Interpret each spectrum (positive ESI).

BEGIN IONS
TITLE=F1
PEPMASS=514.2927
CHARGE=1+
184.0734 100 C5H15NO4P+
104.1074 89 C5H14NO+
86.0969 33 C5H12N+
74.0971 19 C4H12N+
124.9999 14 C2H6O4P+
60.0815 12 C3H10N+
514.2993 3 C26H45NO7P+ precursor
496.2829 3
71.0736 2
END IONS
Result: Level 3: LPC 18:5 | C26H44NO7P | [M+H]+. RT = 526 s

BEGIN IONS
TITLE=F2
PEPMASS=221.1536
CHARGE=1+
221.1536 100 C14H21O2+ precursor
161.1326 60 C12H17+ (loss of C2H4O2)
133.1013 32 C10H13+ (loss of C4H8O2)
119.0859 25 C9H11+
165.0548 21
151.0753 21 C9H11O2+ (loss of C5H10)
161.0966 20 C11H13O+ (loss of C3H8O)
147.1170 17 C11H15+ (loss of C3H6O2)
105.0702 15 C8H9+
121.1011 10 C9H13+
END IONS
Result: The ion is C14H21O2+. RT = 544 s

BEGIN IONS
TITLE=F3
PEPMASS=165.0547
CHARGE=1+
123.0442 100 C7H7O2+ (loss of C2H2O)
165.0547 93 C9H9O3+ precursor
137.0598 22 C8H9O2+ (loss of CO)
55.0185 11 C3H3O+
109.0650 4 C7H9O+ (loss of C2O2)
95.0496 4 C6H7O+ (loss of C3H2O2)
81.0704 4
119.0858 3
109.1014 2
95.0859 2
END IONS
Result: The ion is C9H9O3+. RT = 547 s

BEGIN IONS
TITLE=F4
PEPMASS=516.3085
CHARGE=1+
184.0734 100 C5H15NO4P+
104.1073 79 C5H14NO+
86.0969 28 C5H12N+
125.0000 12 C2H6O4P+
60.0815 9 C3H10N+
74.0970 4 C4H12N+
498.2977 3
516.3137 3 C26H47NO7P+ precursor
END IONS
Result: lysophosphatidylcholine; LPC 18:4; C26H46NO7P; [M+H]+. RT = 539 s

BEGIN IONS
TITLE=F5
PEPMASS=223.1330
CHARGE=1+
153.0547 100 C8H9O3+ (loss of C5H10)
163.1117 35 C11H15O+ (loss of C2H4O2)
223.1300 32
145.1014 22 C11H13+ (loss of C2H6O3)
191.1070 20 C12H15O2+ (loss of CH4O)
107.0859 18 C8H11+
149.0959 18 C10H13O+ (loss of C3H6O2)
121.1015 15 C9H13+
95.0861 13 C7H11+
135.0807 13 C9H11O+ (loss of C4H8O2)
END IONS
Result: The ion is C13H19O3+. RT = 529 s

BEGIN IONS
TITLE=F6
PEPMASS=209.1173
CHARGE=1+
209.1167 100 C12H17O3+ precursor
181.1223 54 C11H17O2+ (loss of CO)
149.0961 30 C10H13O+ (loss of C2H4O2)
125.0599 25 C7H9O2+ (loss of C5H8O)
153.1273 20 C10H17O+ (loss of C2O2)
107.0859 16 C8H11+
93.0704 15 C7H9+
131.0856 14 C10H11+ (loss of C2H6O3)
135.0806 14 C9H11O+ (loss of C3H6O2)
57.0706 12 C4H9+
END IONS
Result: The ion is C12H17O3+. RT = 542 s

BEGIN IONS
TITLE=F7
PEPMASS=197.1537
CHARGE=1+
57.0706 100 C4H9+
95.0860 19 C7H11+
141.0910 17 C8H13O2+ (loss of C4H8)
123.0806 17 C8H11O+ (loss of C4H10O)
155.1430 12 C10H19O+ (loss of C2H2O)
137.1324 10 C10H17+ (loss of C2H4O2)
197.1534 6 C12H21O2+ precursor
83.0860 5 C6H11+
81.0704 5 C6H9+
69.0705 4 C5H9+
END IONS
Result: Likely formula C12H20O2 ([M+H]+, ion C12H21O2+). RT = 539 s

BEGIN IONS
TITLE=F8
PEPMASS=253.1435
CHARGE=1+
179.1068 100 C11H15O2+ (loss of C3H6O2)
193.1223 84 C12H17O2+ (loss of C2H4O2)
221.1172 52 C13H17O3+ (loss of CH4O)
165.0912 41 C10H13O2+ (loss of C4H8O2)
133.1012 31 C10H13+
137.0600 27 C8H9O2+
161.0962 26 C11H13O+ (loss of C3H8O3)
119.0857 21 C9H11+
165.0551 21 C9H9O3+ (loss of C5H12O)
180.1142 16 C11H16O2+•
END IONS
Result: The ion is C14H21O4+. RT = 545 s

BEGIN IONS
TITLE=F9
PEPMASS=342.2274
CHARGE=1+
70.0657 100 C4H8N+
130.0864 90 C6H12NO2+
128.0708 61 C6H10NO2+
74.0969 19 C4H12N+
107.0495 19 C7H7O+
177.1272 13 C12H17O+
142.0863 11 C7H12NO2+
306.2059 10
83.0861 9 C6H11+
324.2151 7
END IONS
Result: Likely formula C18H31NO5 ([M+H]+, ion C18H32NO5+). Likely class: Carboxylic acids and derivatives. RT = 539 s

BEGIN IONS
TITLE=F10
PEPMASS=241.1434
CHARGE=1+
209.1172 100 C12H17O3+ (loss of CH4O)
181.1223 34 C11H17O2+ (loss of C2H4O2)
125.0600 11 C7H9O2+
149.0962 10 C10H13O+ (loss of C3H8O3)
153.1273 8 C10H17O+ (loss of C3H4O3)
121.1014 6 C9H13+
163.1115 6 C11H15O+ (loss of C2H6O3)
107.0860 5 C8H11+
121.0650 5 C8H9O+
93.0704 5 C7H9+
END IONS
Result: Likely formula C13H20O4 ([M+H]+, ion C13H21O4+). RT = 543 s

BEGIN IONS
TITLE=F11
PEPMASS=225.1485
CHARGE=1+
151.1118 100 C10H15O+ (loss of C3H6O2)
133.1013 58 C10H13+ (loss of C3H8O3)
147.1168 43 C11H15+ (loss of C2H6O3)
121.1013 26 C9H13+
119.0855 26 C9H11+
81.0705 25 C6H9+
105.0704 24 C8H9+
91.0548 23 C7H7+
109.1014 20 C8H13+
93.0703 20 C7H9+
END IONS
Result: Likely formula C13H20O3 ([M+H]+, ion C13H21O3+). RT = 535 s.
Candidates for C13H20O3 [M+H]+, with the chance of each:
Methyl jasmonate, CCC=CCC1C(=O)CCC1CC(=O)OC 0.21
other 0.79

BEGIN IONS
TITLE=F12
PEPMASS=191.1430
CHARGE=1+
135.0806 100 C9H11O+ (loss of C4H8)
191.1430 92 C13H19O+ precursor
167.9772 54
145.1012 51 C11H13+ (loss of C2H6O)
139.9823 44
135.1170 43 C10H15+ (loss of C3H4O)
107.0859 35 C8H11+ (loss of C5H8O)
131.0857 34 C10H11+ (loss of C3H8O)
121.1015 30 C9H13+ (loss of C4H6O)
173.0963 29
END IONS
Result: The ion is C13H19O+. RT = 533 s

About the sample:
Source given for the study: environmental samples
Mass spectrometer: Q Exactive HF
Study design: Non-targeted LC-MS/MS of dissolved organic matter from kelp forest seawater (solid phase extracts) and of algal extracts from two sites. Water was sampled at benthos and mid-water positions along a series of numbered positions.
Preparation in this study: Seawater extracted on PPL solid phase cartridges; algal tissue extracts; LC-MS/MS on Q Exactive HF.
Sample metadata: extract: PPL solid phase extraction; material: seawater dissolved organic matter; setting: kelp forest site 1; water position: Benthos
Study: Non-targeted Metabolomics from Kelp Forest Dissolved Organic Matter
